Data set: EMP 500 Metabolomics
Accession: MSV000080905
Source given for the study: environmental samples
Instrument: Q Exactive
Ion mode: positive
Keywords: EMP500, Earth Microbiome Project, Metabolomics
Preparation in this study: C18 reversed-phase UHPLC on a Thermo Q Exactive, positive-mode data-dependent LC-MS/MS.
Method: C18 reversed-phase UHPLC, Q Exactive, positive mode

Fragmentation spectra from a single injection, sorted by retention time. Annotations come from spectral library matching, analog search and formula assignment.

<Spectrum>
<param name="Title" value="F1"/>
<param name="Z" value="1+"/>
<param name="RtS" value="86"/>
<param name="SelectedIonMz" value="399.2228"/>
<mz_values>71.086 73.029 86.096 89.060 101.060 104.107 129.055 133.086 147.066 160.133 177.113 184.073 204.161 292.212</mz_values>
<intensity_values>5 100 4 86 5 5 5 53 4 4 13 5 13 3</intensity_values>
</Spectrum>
Likely formula C17H34O10 ([M+H]+, ion C17H35O10+).
Annotated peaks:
71.086 C5H11+
73.029 C3H5O2+
89.060 C4H9O2+
101.060 C5H9O2+
129.055 C6H9O3+
147.066 C6H11O4+
177.113 C8H17O4+
Possible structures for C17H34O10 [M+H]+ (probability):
17% O=COCCOCCOCCOCCOCCOCCOCCOCCO (in silico)
15% O=C(O)CCOCCOCCOCCOCCOCCOCCOCCO
68% none of these

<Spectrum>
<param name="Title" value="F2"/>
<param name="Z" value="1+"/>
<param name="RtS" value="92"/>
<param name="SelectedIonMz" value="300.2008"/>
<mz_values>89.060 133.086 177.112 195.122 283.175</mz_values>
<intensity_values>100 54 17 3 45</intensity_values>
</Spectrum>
[M+NH4]+ of C12H26O7: Hexaethylene glycol, OCCOCCOCCOCCOCCOCCO.
Annotated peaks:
89.060 C4H9O2+ from *CCOCCO
283.175 C12H27O7+ (loss of NH3)
Possible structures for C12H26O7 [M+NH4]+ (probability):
95% Hexaethylene glycol, OCCOCCOCCOCCOCCOCCO
5% none of these

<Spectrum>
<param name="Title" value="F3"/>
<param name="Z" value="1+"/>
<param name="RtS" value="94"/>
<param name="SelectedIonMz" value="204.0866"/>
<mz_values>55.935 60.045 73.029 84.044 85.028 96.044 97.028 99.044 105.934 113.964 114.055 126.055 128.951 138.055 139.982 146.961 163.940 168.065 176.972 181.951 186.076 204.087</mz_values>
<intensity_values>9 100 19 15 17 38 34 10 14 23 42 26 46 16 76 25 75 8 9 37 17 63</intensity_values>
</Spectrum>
Composition C8H14NO5+; not identified further.
Annotated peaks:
60.045 C2H6NO+
73.029 C3H5O2+
84.044 C4H6NO+
85.028 C4H5O2+
96.044 C5H6NO+
97.028 C5H5O2+
99.044 C5H7O2+
114.055 C5H8NO2+ (loss of C3H6O3)
126.055 C6H8NO2+ (loss of C2H6O3)
138.055 C7H8NO2+ (loss of CH6O3)
168.065 C8H10NO3+ (loss of 2 H2O)
186.076 C8H12NO4+ (loss of H2O)
204.087 precursor

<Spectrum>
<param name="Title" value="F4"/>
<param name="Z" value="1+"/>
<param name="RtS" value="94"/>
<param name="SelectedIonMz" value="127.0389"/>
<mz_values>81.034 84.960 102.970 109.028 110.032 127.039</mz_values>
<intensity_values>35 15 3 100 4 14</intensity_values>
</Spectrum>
Composition C6H7O3+; not identified further.
Annotated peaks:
81.034 C5H5O+ (loss of CH2O2)
109.028 C6H5O2+ (loss of H2O)
127.039 precursor

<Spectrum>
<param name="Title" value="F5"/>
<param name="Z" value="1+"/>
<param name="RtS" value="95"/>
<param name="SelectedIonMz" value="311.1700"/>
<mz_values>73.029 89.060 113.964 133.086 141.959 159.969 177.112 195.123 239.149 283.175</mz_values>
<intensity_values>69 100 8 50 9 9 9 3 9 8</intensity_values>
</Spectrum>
Likely formula C13H26O8 ([M+H]+, ion C13H27O8+).
Annotated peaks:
73.029 C3H5O2+
89.060 C4H9O2+
177.112 C8H17O4+
239.149 C10H23O6+ (loss of C3H4O2)
283.175 C12H27O7+ (loss of CO)
Possible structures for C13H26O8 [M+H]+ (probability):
57% O=COCCOCCOCCOCCOCCOCCO
3% O=C(O)CCOCCOCCOCCOCCOCCO
40% none of these

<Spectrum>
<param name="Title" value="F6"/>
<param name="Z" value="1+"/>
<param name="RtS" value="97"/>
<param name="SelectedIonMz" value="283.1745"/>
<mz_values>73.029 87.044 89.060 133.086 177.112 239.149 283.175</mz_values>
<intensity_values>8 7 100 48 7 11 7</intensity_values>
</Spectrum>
[M+H]+, C12H26O7, OCCOCCOCCOCCOCCOCCO, Hexaethylene glycol [level 2].
Annotated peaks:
87.044 C4H7O2+
89.060 C4H9O2+ from *CCOCCO
177.112 C8H17O4+ from *CCOCCOCCOCCO
239.149 C10H23O6+ (loss of C2H4O)
283.175 precursor

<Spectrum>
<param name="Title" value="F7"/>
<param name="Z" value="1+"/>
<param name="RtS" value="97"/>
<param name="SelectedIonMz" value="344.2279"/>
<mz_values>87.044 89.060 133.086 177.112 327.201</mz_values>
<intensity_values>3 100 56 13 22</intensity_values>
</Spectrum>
[M+NH4]+ of C14H30O8: heptaethylene glycol, OCCOCCOCCOCCOCCOCCOCCO. Class: Organooxygen compounds.
Annotated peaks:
89.060 C4H9O2+ from *CCOCCO
177.112 C8H17O4+ from *CCOCCOCCOCCO
327.201 C14H31O8+ (loss of NH3)
Possible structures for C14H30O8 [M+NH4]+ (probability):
96% heptaethylene glycol, OCCOCCOCCOCCOCCOCCOCCO
4% none of these

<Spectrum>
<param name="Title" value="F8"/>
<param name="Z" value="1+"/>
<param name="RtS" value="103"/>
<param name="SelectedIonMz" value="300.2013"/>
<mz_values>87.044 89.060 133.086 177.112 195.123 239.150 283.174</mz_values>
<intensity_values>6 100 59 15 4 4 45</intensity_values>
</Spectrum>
[M+NH4]+ of C12H26O7: Hexaethylene glycol, OCCOCCOCCOCCOCCOCCO.
Annotated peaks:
87.044 C4H7O2+
89.060 C4H9O2+ from *CCOCCO
283.174 C12H27O7+ (loss of NH3)
Possible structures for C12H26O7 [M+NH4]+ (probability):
94% Hexaethylene glycol, OCCOCCOCCOCCOCCOCCO
6% none of these
